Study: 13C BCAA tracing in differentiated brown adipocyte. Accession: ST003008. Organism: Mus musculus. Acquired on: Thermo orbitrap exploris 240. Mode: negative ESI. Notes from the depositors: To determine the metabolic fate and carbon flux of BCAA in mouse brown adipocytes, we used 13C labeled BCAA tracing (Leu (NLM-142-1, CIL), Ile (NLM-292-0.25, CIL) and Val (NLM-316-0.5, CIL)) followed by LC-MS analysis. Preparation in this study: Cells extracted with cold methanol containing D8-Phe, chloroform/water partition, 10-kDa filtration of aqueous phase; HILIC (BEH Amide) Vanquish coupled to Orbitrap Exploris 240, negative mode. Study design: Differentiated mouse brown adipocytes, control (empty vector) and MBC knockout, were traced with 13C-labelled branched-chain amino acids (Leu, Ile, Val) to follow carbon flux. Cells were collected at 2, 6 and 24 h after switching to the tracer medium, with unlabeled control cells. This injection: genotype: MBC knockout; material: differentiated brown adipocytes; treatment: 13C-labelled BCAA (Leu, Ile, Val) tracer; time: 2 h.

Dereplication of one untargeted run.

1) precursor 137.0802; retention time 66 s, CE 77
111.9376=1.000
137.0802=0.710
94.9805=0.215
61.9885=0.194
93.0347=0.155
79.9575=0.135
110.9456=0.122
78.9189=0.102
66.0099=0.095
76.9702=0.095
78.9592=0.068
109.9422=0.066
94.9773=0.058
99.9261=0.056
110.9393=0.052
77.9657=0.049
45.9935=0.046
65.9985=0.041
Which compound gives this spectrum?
No annotation.

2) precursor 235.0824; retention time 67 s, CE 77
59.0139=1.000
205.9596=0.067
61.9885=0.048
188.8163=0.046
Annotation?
Composition C9H15O7-; not identified further. Confidence 0.98.
Peaks:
59.0139 C2H3O2-

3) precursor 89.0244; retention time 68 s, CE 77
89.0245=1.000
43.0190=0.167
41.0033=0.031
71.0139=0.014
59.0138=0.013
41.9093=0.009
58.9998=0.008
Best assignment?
Composition C3H5O3-; not identified further. Confidence 1.00.
Peaks:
89.0245 C3H5O3- precursor
71.0139 C3H3O2- loss of H2O
59.0138 C2H3O2- loss of CH2O
43.0190 C2H3O- loss of CH2O2
41.0033 C2HO- loss of CH4O2

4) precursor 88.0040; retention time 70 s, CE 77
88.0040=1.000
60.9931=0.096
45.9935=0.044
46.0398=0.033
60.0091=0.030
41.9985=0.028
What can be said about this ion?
Composition C2H2NO3-; not identified further. Class: Carboxylic acids and derivatives. Confidence 1.00.
Peaks:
88.0040 C2H2NO3- precursor
60.9931 CHO3- loss of HCN
60.0091 CH2NO2- loss of CO
41.9985 CNO- loss of CH2O2

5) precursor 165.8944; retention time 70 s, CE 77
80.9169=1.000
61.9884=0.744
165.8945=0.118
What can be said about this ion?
No annotation.

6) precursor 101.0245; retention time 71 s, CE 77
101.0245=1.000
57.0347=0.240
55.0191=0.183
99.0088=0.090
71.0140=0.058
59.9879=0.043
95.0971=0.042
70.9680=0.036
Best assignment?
Composition C4H5O3-; not identified further. Confidence 1.00.
Peaks:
101.0245 C4H5O3- precursor
71.0140 C3H3O2- loss of CH2O
57.0347 C3H5O- loss of CO2
55.0191 C3H3O- loss of CH2O2

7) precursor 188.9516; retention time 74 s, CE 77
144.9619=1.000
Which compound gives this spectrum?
Ion C7H3Cl2O2-, likely [M-H]- of C7H4Cl2O2; structure open. Confidence 0.99.
Peaks:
144.9619 C6H3Cl2- loss of CO2
Possible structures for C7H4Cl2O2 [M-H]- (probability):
2,4-Dichlorobenzoic acid, O=C(O)c1ccc(Cl)cc1Cl 41%
3,4-dichlorobenzoic acid, O=C(O)c1ccc(Cl)c(Cl)c1 15%
2,5-dichlorobenzoic acid, O=C(O)c1cc(Cl)ccc1Cl 13%
other 31%

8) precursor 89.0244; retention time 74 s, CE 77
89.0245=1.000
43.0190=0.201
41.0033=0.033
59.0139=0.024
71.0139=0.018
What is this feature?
Composition C3H5O3-; not identified further. Confidence 1.00.
Peaks:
89.0245 C3H5O3- precursor
71.0139 C3H3O2- loss of H2O
59.0139 C2H3O2- loss of CH2O
43.0190 C2H3O- loss of CH2O2
41.0033 C2HO- loss of CH4O2

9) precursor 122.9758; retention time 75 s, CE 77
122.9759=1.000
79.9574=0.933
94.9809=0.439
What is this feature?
Ion C2H3O4S-, likely [M-H]- of C2H4O4S; structure open. Class: Organic sulfonic acids and derivatives. Confidence 1.00.
Peaks:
122.9759 C2H3O4S- precursor
94.9809 CH3O3S- loss of CO
Possible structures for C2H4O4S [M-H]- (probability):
Sulfoacetaldehyde, O=CCS(=O)(=O)O 48%
oxirane-2-sulfonic acid, O=S(=O)(O)C1CO1 4%
other 48%

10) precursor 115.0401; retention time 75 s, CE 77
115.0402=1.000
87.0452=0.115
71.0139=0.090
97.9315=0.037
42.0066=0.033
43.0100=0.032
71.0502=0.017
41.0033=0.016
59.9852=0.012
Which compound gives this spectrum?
Composition C5H7O3-; not identified further. Confidence 1.00.
Peaks:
115.0402 C5H7O3- precursor
87.0452 C4H7O2- loss of CO
71.0502 C4H7O- loss of CO2
71.0139 C3H3O2- loss of C2H4O
41.0033 C2HO- loss of C3H6O2

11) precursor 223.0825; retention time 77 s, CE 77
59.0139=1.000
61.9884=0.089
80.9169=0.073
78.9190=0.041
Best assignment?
Composition C8H15O7-; not identified further. Confidence 0.97.
Peaks:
59.0139 C2H3O2-

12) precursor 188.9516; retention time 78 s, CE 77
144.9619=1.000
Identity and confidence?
Ion C7H3Cl2O2-, likely [M-H]- of C7H4Cl2O2; structure open. Confidence 0.99.
Peaks:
144.9619 C6H3Cl2- loss of CO2
Possible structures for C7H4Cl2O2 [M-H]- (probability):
2,4-Dichlorobenzoic acid, O=C(O)c1ccc(Cl)cc1Cl 41%
3,4-dichlorobenzoic acid, O=C(O)c1ccc(Cl)c(Cl)c1 14%
2,5-dichlorobenzoic acid, O=C(O)c1cc(Cl)ccc1Cl 12%
other 33%

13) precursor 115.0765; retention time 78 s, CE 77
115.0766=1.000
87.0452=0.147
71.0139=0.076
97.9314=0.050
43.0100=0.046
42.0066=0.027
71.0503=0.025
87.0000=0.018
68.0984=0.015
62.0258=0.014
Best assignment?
Ion C6H11O2-, likely [M-H]- of C6H12O2; structure open. Class: Fatty Acyls. Confidence 1.00.
Peaks:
115.0766 C6H11O2- precursor
87.0452 C4H7O2- loss of C2H4
71.0503 C4H7O- loss of C2H4O
71.0139 C3H3O2- loss of C3H8
Possible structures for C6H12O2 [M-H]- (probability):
2,2-dimethylbutyric acid, CCC(C)(C)C(=O)O 44%
hexanoate, CCCCCC(=O)O 19%
2-ethylbutyric acid, CCC(CC)C(=O)O 10%
2-Methylvaleric Acid, CCCC(C)C(=O)O 4%
4-Methylvaleric acid, CC(C)CCC(=O)O 3%
other 20%

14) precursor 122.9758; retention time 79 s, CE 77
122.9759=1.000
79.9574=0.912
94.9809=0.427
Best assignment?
Ion C2H3O4S-, likely [M-H]- of C2H4O4S; structure open. Class: Organic sulfonic acids and derivatives. Confidence 1.00.
Peaks:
122.9759 C2H3O4S- precursor
94.9809 CH3O3S- loss of CO
Possible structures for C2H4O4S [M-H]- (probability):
Sulfoacetaldehyde, O=CCS(=O)(=O)O 48%
oxirane-2-sulfonic acid, O=S(=O)(O)C1CO1 4%
other 48%

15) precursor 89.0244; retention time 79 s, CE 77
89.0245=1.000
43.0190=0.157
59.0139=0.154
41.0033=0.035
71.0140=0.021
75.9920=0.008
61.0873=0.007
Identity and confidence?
Composition C3H5O3-; not identified further. Confidence 1.00.
Peaks:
89.0245 C3H5O3- precursor
71.0140 C3H3O2- loss of H2O
59.0139 C2H3O2- loss of CH2O
43.0190 C2H3O- loss of CH2O2
41.0033 C2HO- loss of CH4O2

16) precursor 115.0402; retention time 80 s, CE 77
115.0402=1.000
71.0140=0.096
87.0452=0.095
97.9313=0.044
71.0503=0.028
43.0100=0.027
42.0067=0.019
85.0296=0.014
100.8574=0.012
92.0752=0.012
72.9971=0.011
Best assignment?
Composition C5H7O3-; not identified further. Confidence 1.00.
Peaks:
115.0402 C5H7O3- precursor
87.0452 C4H7O2- loss of CO
85.0296 C4H5O2- loss of CH2O
71.0503 C4H7O- loss of CO2
71.0140 C3H3O2- loss of C2H4O

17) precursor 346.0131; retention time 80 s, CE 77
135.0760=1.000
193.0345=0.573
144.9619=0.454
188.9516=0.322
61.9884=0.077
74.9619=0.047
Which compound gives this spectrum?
Not annotated.

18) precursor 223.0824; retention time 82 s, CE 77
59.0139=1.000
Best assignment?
Composition C8H15O7-; not identified further. Confidence 0.97.
Peaks:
59.0139 C2H3O2-

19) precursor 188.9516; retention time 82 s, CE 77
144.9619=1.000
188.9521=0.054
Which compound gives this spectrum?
Ion C7H3Cl2O2-, likely [M-H]- of C7H4Cl2O2; structure open. Confidence 0.98.
Peaks:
188.9521 C7H3Cl2O2- precursor
144.9619 C6H3Cl2- loss of CO2
Possible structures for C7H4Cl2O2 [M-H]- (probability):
2,4-Dichlorobenzoic acid, O=C(O)c1ccc(Cl)cc1Cl 41%
3,4-dichlorobenzoic acid, O=C(O)c1ccc(Cl)c(Cl)c1 14%
2,5-dichlorobenzoic acid, O=C(O)c1cc(Cl)ccc1Cl 14%
other 31%

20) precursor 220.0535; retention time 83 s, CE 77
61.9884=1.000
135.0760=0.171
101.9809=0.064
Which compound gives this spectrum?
Unassigned.
